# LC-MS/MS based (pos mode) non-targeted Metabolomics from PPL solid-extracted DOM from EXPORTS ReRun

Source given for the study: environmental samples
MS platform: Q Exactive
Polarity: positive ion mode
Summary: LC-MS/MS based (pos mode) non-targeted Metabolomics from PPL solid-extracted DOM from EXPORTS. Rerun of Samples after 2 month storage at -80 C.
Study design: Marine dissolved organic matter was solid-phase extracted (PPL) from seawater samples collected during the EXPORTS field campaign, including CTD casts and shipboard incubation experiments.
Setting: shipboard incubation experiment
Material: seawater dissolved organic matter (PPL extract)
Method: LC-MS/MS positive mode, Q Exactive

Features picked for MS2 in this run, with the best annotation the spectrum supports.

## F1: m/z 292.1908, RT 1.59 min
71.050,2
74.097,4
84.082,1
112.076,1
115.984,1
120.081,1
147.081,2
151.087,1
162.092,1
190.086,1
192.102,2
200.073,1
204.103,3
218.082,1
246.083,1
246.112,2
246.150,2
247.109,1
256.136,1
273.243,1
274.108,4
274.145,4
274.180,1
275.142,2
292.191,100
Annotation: Ion formula C17H26NO3+; adduct and structure open. Estimated probability 0.95.
Peak formulas, by exact mass: 71.050 C4H7O+ | 74.097 C4H12N+ | 84.082 C5H10N+ | 112.076 C6H10NO+ | 120.081 C8H10N+ | 147.081 C10H11O+ | 162.092 C10H12NO+ | 190.086 C11H12NO2+ | 192.102 C11H14NO2+ | 204.103 C12H14NO2+ loss of C5H12O | 246.150 C15H20NO2+ loss of C2H6O | 274.180 C17H24NO2+ loss of H2O | 292.191 C17H26NO3+ (precursor)

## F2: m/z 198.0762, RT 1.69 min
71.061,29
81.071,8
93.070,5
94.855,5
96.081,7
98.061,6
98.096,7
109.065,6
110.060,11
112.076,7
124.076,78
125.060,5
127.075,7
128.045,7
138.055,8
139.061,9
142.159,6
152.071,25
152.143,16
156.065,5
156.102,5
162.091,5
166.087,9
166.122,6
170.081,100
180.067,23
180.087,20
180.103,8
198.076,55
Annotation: Ion formula C9H12NO4+; adduct and structure open. Estimated probability 1.00.
Peak formulas, by exact mass: 81.071 C6H9+ | 93.070 C7H9+ | 96.081 C6H10N+ | 98.061 C5H8NO+ | 98.096 C6H12N+ loss of C3O4 | 109.065 C7H9O+ loss of C2H3NO3 | 110.060 C6H8NO+ loss of C3H4O3 | 112.076 C6H10NO+ loss of C3H2O3 | 124.076 C7H10NO+ loss of C2H2O3 | 125.060 C7H9O2+ loss of C2H3NO2 | 127.075 C7H11O2+ loss of C2HNO2 | 138.055 C7H8NO2+ loss of C2H4O2 | 152.071 C8H10NO2+ loss of CH2O2 | 156.065 C7H10NO3+ loss of C2H2O | 170.081 C8H12NO3+ loss of CO | 180.067 C9H10NO3+ loss of H2O | 198.076 C9H12NO4+ (precursor)

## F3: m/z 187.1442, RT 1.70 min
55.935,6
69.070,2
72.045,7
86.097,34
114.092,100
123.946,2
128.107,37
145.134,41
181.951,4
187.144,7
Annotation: Ion C9H19N2O2+, likely [M+H]+ of C9H18N2O2; structure open. Likely class: Carboxylic acids and derivatives. Estimated probability 0.93.
Peak formulas, by exact mass: 72.045 C3H6NO+ | 86.097 C5H12N+ | 114.092 C6H12NO+ loss of C3H7NO | 128.107 C7H14NO+ loss of C2H5NO | 145.134 C7H17N2O+ loss of C2H2O | 187.144 C9H19N2O2+ (precursor)
Candidates for C9H18N2O2 [M+H]+, with the chance of each: N-(4-acetamidobutyl)propanamide, CCC(=O)NCCCCNC(C)=O (in silico) 0.20 | not listed 0.80

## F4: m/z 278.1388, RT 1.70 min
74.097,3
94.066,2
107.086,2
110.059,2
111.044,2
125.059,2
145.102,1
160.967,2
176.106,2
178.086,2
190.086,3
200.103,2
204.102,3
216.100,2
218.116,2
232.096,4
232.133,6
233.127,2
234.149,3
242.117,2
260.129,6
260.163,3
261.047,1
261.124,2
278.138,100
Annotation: Ion formula C15H20NO4+; adduct and structure open. Estimated probability 0.98.
Peak formulas, by exact mass: 74.097 C4H12N+ | 94.066 C6H8N+ | 107.086 C8H11+ | 110.059 C6H8NO+ | 111.044 C6H7O2+ | 125.059 C7H9O2+ | 145.102 C11H13+ | 178.086 C10H12NO2+ | 190.086 C11H12NO2+ loss of C4H8O2 | 204.102 C12H14NO2+ loss of C3H6O2 | 232.133 C14H18NO2+ loss of CH2O2 | 234.149 C14H20NO2+ loss of CO2 | 260.129 C15H18NO3+ loss of H2O | 278.138 C15H20NO4+ (precursor)

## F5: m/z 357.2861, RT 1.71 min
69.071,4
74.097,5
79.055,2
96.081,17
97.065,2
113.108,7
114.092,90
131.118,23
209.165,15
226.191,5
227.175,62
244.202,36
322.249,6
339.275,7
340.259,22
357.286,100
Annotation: Ion C18H37N4O3+, likely [M+H]+ of C18H36N4O3; structure open. Estimated probability 0.99.
Peak formulas, by exact mass: 69.071 C5H9+ | 74.097 C4H12N+ | 96.081 C6H10N+ | 113.108 C6H13N2+ | 114.092 C6H12NO+ | 131.118 C6H15N2O+ | 209.165 C12H21N2O+ | 226.191 C12H24N3O+ | 227.175 C12H23N2O2+ | 244.202 C12H26N3O2+ | 340.259 C18H34N3O3+ loss of NH3 | 357.286 C18H37N4O3+ (precursor)
Candidates for C18H36N4O3 [M+H]+, with the chance of each: NCCCCCC(=O)NCCCCCC(=O)NCCCCCC(N)=O (in silico) 0.21 | not listed 0.79

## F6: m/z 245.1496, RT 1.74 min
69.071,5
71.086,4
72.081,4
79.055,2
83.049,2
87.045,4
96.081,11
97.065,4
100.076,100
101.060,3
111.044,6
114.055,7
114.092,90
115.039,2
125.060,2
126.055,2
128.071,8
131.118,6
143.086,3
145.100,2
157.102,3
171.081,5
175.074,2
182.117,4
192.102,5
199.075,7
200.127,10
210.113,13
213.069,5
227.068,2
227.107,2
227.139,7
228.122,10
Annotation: Ion formula C11H21N2O4+; adduct and structure open. Estimated probability 0.94.
Peak formulas, by exact mass: 69.071 C5H9+ | 71.086 C5H11+ | 72.081 C4H10N+ | 96.081 C6H10N+ | 97.065 C6H9O+ | 100.076 C5H10NO+ | 111.044 C6H7O2+ | 114.055 C5H8NO2+ | 114.092 C6H12NO+ | 128.071 C6H10NO2+ | 131.118 C6H15N2O+ | 182.117 C10H16NO2+ loss of CH5NO2 | 192.102 C11H14NO2+ loss of 2 H2O + NH3 | 210.113 C11H16NO3+ loss of H2O + NH3 | 227.139 C11H19N2O3+ loss of H2O

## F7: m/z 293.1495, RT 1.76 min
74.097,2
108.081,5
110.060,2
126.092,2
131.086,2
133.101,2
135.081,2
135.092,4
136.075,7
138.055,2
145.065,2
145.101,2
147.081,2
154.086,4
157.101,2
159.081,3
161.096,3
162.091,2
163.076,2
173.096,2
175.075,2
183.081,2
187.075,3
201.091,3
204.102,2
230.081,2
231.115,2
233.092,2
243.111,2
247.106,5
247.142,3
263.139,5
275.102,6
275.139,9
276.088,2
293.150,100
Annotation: Ion formula C15H21N2O4+; adduct and structure open. Estimated probability 0.94.
Peak formulas, by exact mass: 74.097 C4H12N+ | 108.081 C7H10N+ | 110.060 C6H8NO+ | 126.092 C7H12NO+ | 131.086 C10H11+ | 133.101 C10H13+ | 135.081 C9H11O+ | 135.092 C8H11N2+ | 136.075 C8H10NO+ | 138.055 C7H8NO2+ | 145.065 C10H9O+ | 145.101 C11H13+ | 147.081 C10H11O+ | 154.086 C8H12NO2+ | 157.101 C12H13+ | 159.081 C11H11O+ | 161.096 C11H13O+ | 162.091 C10H12NO+ | 163.076 C10H11O2+ | 173.096 C12H13O+ | 175.075 C11H11O2+ | 183.081 C13H11O+ | 187.075 C12H11O2+ | 201.091 C13H13O2+ loss of C2H8N2O2 | 204.102 C12H14NO2+ loss of C3H7NO2 | 230.081 C13H12NO3+ loss of C2H9NO | 233.092 C12H13N2O3+ loss of C3H8O | 263.139 C14H19N2O3+ loss of CH2O | 275.139 C15H19N2O3+ loss of H2O | 293.150 C15H21N2O4+ (precursor)

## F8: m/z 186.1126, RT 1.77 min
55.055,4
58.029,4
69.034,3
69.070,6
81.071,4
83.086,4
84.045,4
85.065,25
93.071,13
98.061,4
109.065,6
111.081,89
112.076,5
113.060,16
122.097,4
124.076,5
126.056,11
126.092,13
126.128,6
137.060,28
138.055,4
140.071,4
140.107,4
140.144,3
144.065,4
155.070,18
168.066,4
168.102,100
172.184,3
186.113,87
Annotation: Ion formula C9H16NO3+; adduct and structure open. Estimated probability 1.00.
Peak formulas, by exact mass: 55.055 C4H7+ | 58.029 C2H4NO+ | 69.070 C5H9+ | 85.065 C5H9O+ | 93.071 C7H9+ loss of C2H7NO3 | 109.065 C7H9O+ loss of C2H7NO2 | 111.081 C7H11O+ loss of C2H5NO2 | 112.076 C6H10NO+ loss of C3H6O2 | 113.060 C6H9O2+ loss of C3H7NO | 122.097 C8H12N+ loss of CH2O2 + H2O | 124.076 C7H10NO+ loss of C2H6O2 | 126.056 C6H8NO2+ loss of C3H8O | 126.092 C7H12NO+ loss of C2H4O2 | 137.060 C8H9O2+ loss of CH7NO | 144.065 C6H10NO3+ loss of C3H6 | 155.070 C8H11O3+ loss of CH5N | 168.102 C9H14NO2+ loss of H2O | 186.113 C9H16NO3+ (precursor)

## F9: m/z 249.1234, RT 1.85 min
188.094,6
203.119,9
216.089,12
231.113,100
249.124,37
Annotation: Ion formula C13H17N2O3+; adduct and structure open. Estimated probability 1.00.
Peak formulas, by exact mass: 203.119 C12H15N2O+ loss of CH2O2 | 216.089 C12H12N2O2+• | 231.113 C13H15N2O2+ loss of H2O | 249.124 C13H17N2O3+ (precursor)

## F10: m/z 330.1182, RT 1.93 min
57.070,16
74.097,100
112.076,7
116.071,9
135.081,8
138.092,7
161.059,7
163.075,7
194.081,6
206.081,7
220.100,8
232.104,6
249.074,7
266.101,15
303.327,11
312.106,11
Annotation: Ion formula C14H20NO8+; adduct and structure open. Another ion of the same compound would help confirm this. Estimated probability 0.92.
Peak formulas, by exact mass: 57.070 C4H9+ | 74.097 C4H12N+ | 112.076 C6H10NO+ | 116.071 C5H10NO2+ | 135.081 C9H11O+ | 138.092 C8H12NO+ | 163.075 C10H11O2+ | 194.081 C10H12NO3+ | 206.081 C11H12NO3+

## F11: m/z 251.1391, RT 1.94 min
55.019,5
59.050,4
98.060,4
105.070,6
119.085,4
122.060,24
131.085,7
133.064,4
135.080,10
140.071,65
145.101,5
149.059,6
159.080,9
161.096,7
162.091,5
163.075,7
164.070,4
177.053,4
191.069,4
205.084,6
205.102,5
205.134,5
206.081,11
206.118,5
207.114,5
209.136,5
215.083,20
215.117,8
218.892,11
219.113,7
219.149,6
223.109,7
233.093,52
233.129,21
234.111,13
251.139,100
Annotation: Ion formula C13H19N2O3+; adduct and structure open. Estimated probability 0.99.
Peak formulas, by exact mass: 55.019 C3H3O+ | 59.050 C3H7O+ | 98.060 C5H8NO+ | 105.070 C8H9+ | 119.085 C9H11+ | 122.060 C7H8NO+ | 131.085 C10H11+ | 133.064 C9H9O+ | 135.080 C9H11O+ | 140.071 C7H10NO2+ | 145.101 C11H13+ | 149.059 C9H9O2+ | 159.080 C11H11O+ loss of C2H8N2O2 | 161.096 C11H13O+ loss of C2H6N2O2 | 162.091 C10H12NO+ loss of C3H7NO2 | 164.070 C9H10NO2+ loss of C4H9NO | 205.134 C12H17N2O+ loss of CH2O2 | 206.081 C11H12NO3+ loss of C2H7N | 206.118 C12H16NO2+ loss of CH3NO | 207.114 C11H15N2O2+ loss of C2H4O | 219.113 C12H15N2O2+ loss of CH4O | 223.109 C11H15N2O3+ loss of C2H4 | 233.129 C13H17N2O2+ loss of H2O | 251.139 C13H19N2O3+ (precursor)

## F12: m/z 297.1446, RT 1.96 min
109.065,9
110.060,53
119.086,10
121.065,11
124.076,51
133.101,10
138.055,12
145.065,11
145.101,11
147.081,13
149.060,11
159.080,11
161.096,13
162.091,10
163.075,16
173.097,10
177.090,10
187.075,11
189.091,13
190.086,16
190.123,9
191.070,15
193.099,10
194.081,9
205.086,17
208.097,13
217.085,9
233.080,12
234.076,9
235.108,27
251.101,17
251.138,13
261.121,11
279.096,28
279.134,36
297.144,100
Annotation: Ion formula C14H21N2O5+; adduct and structure open. Estimated probability 0.99.
Peak formulas, by exact mass: 109.065 C7H9O+ | 110.060 C6H8NO+ | 119.086 C9H11+ | 121.065 C8H9O+ | 124.076 C7H10NO+ | 133.101 C10H13+ | 138.055 C7H8NO2+ | 145.065 C10H9O+ | 145.101 C11H13+ | 147.081 C10H11O+ | 149.060 C9H9O2+ | 159.080 C11H11O+ | 161.096 C11H13O+ | 163.075 C10H11O2+ | 173.097 C12H13O+ | 189.091 C12H13O2+ | 190.123 C12H16NO+ | 191.070 C11H11O3+ | 194.081 C10H12NO3+ | 205.086 C12H13O3+ loss of C2H8N2O2 | 208.097 C11H14NO3+ loss of C3H7NO2 | 234.076 C12H12NO4+ loss of C2H9NO | 235.108 C12H15N2O3+ loss of C2H6O2 | 279.134 C14H19N2O4+ loss of H2O | 297.144 C14H21N2O5+ (precursor)

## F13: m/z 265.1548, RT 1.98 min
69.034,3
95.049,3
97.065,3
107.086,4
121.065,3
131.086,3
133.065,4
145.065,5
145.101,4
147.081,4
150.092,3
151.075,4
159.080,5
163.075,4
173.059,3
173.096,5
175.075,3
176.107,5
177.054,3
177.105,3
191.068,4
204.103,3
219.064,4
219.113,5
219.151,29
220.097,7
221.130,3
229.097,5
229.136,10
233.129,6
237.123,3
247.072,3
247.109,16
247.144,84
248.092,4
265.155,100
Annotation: Ion formula C14H21N2O3+; adduct and structure open. Estimated probability 0.99.
Peak formulas, by exact mass: 97.065 C6H9O+ | 107.086 C8H11+ | 133.065 C9H9O+ | 145.065 C10H9O+ | 145.101 C11H13+ | 147.081 C10H11O+ | 151.075 C9H11O2+ | 159.080 C11H11O+ | 173.096 C12H13O+ loss of C2H8N2O2 | 176.107 C11H14NO+ loss of C3H7NO2 | 219.113 C12H15N2O2+ loss of C2H6O | 219.151 C13H19N2O+ loss of CH2O2 | 220.097 C12H14NO3+ loss of C2H7N | 221.130 C12H17N2O2+ loss of C2H4O | 233.129 C13H17N2O2+ loss of CH4O | 247.144 C14H19N2O2+ loss of H2O | 265.155 C14H21N2O3+ (precursor)

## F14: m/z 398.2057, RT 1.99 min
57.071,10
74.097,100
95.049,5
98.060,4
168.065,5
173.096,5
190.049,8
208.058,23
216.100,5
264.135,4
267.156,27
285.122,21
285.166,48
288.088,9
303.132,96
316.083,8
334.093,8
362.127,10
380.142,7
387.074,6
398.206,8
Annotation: Unassigned.

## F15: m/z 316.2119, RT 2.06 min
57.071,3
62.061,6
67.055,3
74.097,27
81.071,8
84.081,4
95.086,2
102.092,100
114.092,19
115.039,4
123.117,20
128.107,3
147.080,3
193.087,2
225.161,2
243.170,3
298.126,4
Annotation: Ion C16H30NO5+, likely [M+H]+ of C16H29NO5; structure open. Likely class: Fatty Acyls. Estimated probability 0.91.
Peak formulas, by exact mass: 62.061 C2H8NO+ | 74.097 C4H12N+ | 81.071 C6H9+ | 84.081 C5H10N+ | 102.092 C5H12NO+ | 114.092 C6H12NO+ | 115.039 C5H7O3+ | 123.117 C9H15+
Candidates for C16H29NO5 [M+H]+, with the chance of each: COC(=O)CCC(=O)OCCN1C(C)(C)CC(O)CC1(C)C 0.10 | CC1(C)CC(OC(=O)CCCC(=O)O)CC(C)(C)N1CCO (in silico) 0.04 | COC(=O)CCC(=O)OC1CC(C)(C)N(CCO)C(C)(C)C1 (in silico) 0.04 | not listed 0.82

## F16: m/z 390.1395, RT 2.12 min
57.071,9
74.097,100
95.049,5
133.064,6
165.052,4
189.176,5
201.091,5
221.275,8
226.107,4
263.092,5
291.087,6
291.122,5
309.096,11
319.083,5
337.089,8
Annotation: Ion formula C16H24NO10+; adduct and structure open. Another ion of the same compound would help confirm this. Estimated probability 0.91.
Peak formulas, by exact mass: 57.071 C4H9+ | 74.097 C4H12N+ | 95.049 C6H7O+ | 201.091 C13H13O2+ | 263.092 C14H15O5+ | 291.087 C15H15O6+ loss of CH9NO4 | 319.083 C16H15O7+ loss of H9NO3

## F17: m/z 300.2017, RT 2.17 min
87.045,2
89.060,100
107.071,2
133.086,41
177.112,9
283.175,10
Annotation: Hexaethylene glycol, OCCOCCOCCOCCOCCOCCO; C12H26O7, [M+NH4]+. No standard was run. Likely class: Organooxygen compounds. Estimated probability 0.94.
Peak formulas, by exact mass: 89.060 C4H9O2+ (*CCOCCO) | 133.086 C6H13O3+ (*CCOCCOCCO) | 283.175 C12H27O7+ loss of NH3
Candidates for C12H26O7 [M+NH4]+, with the chance of each: Hexaethylene glycol, OCCOCCOCCOCCOCCOCCO 0.94 | not listed 0.06

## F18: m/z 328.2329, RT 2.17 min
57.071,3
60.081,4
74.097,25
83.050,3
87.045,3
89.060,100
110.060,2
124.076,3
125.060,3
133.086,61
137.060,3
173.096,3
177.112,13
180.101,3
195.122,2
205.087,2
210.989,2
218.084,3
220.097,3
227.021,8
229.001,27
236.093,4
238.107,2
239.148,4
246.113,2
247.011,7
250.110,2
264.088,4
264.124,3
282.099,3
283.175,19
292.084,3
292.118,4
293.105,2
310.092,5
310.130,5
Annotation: Ion formula C14H34NO7+; adduct and structure open. Likely class: Organooxygen compounds. Estimated probability 0.97.
Peak formulas, by exact mass: 89.060 C4H9O2+ | 133.086 C6H13O3+ | 177.112 C8H17O4+ | 283.175 C12H27O7+ loss of C2H7N
